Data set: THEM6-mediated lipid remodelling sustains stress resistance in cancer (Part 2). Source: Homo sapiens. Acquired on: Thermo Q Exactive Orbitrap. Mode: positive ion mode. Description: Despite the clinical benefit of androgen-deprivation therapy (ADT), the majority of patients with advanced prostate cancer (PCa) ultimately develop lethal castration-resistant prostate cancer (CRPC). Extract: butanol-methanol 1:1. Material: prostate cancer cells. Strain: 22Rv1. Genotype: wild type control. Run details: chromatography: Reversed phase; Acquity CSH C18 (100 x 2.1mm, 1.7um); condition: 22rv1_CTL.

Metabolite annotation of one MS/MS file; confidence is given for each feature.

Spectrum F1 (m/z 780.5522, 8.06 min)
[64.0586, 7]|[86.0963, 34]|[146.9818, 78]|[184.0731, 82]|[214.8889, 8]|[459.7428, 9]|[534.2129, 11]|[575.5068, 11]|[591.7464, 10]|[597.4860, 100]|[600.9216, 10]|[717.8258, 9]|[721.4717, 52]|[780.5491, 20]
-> Ion C42H80NNaO8P+, likely [M+Na]+ of C42H80NO8P; structure open. Class: Glycerophospholipids.

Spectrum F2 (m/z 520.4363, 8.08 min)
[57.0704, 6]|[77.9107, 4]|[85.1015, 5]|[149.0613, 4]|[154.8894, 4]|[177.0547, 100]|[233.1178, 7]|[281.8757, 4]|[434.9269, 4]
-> Ion C32H58NO4+, likely [M+NH4]+ of C32H54O4; structure open.

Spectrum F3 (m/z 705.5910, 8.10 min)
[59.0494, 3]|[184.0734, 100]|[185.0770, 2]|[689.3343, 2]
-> SM 34:0;O2, C39H81N2O6P, [M+H]+; sphingomyelin by its class-specific fragments.

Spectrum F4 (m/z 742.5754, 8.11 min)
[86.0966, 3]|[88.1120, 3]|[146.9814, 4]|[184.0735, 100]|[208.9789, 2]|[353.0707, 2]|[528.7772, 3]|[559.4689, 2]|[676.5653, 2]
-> Ion C42H81NO7P+, likely [M+H]+ of C42H80NO7P; structure open. Class: Glycerophospholipids.

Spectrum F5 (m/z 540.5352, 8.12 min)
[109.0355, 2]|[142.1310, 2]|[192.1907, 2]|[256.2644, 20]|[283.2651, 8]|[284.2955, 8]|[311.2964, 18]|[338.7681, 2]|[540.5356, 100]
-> Composition C34H70NO3+; not identified further.

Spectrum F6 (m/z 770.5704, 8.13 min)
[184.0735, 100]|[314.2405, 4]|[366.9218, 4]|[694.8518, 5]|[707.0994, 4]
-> Composition C43H81NO8P+; not identified further. Class: Glycerophospholipids.

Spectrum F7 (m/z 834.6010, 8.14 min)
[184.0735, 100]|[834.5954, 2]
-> [M+H]+ of PC 40:6, C48H84NO8P.

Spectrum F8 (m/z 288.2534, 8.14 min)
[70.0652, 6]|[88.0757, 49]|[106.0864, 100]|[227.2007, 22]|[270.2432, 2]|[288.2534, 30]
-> Neutral formula C16H33NO3 ([M+H]+); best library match Lauryl diethanolamide, SMILES CCCCCCCCCCCC(=O)N(CCO)CCO. Chain, branch and double-bond positions are not determined. Class: Fatty Acyls.

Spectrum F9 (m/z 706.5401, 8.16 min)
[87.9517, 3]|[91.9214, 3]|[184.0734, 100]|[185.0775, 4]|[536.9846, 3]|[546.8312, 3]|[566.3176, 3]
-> Lipid: PC 30:0 (C38H76NO8P, [M+H]+).

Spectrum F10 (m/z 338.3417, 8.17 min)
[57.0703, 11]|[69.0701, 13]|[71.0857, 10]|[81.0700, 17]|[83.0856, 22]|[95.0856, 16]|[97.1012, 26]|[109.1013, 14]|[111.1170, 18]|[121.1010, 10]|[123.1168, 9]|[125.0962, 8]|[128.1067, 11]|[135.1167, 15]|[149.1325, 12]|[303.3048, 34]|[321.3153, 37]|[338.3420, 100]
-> Lipid FA 22:1 amide (C22H43NO, [M+H]+), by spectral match. The chain is known only by its carbons and double bonds. (fatty acid amide)

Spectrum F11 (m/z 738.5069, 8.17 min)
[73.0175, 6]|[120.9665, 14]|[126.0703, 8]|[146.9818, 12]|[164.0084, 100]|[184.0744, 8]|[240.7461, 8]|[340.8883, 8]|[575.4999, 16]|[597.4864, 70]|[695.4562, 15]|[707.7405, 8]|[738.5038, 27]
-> Composition C39H74NNaO8P+; not identified further. Class: Glycerophospholipids.

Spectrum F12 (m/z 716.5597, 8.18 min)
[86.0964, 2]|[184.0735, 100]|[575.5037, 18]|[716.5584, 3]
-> ether phosphatidylcholine; PC O-32:2; C40H78NO7P; [M+H]+. Only the total of carbons and double bonds is known.
